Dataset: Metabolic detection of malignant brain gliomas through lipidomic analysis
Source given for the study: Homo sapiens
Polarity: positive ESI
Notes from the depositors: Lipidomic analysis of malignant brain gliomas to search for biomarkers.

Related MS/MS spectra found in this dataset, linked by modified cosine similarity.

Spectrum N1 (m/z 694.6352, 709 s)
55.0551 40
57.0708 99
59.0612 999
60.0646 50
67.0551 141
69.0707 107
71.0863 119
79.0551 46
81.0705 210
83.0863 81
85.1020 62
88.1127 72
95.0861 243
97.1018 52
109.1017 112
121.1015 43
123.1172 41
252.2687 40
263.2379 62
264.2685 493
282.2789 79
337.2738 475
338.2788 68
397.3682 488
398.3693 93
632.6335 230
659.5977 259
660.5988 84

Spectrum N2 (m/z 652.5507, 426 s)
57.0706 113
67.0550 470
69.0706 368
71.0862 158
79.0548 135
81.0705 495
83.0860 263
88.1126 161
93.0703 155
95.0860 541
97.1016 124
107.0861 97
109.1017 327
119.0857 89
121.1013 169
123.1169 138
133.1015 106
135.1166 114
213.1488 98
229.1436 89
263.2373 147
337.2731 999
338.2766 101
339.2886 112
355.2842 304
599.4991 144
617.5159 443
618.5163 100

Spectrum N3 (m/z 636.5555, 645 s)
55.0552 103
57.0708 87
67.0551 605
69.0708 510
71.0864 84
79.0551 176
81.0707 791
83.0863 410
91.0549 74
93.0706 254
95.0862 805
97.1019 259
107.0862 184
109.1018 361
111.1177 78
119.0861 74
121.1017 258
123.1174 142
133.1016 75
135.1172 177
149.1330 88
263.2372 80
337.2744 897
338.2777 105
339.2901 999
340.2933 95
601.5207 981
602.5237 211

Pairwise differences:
N2 vs N3: delta m/z 15.9951, +O
N1 vs N3: delta m/z 58.0797, +C4H10

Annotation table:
N3: Fragments are those of a diacylglycerol. Mass fits DG 18:1_18:2, C39H70O5, as [M+NH4]+.
N2: Composition C39H74NO6+; not identified further. Likely class: Glycerolipids.
N1: Fragments are those of a diacylglycerol. Mass fits DG 18:2_22:0, C43H80O5, as [M+NH4]+.
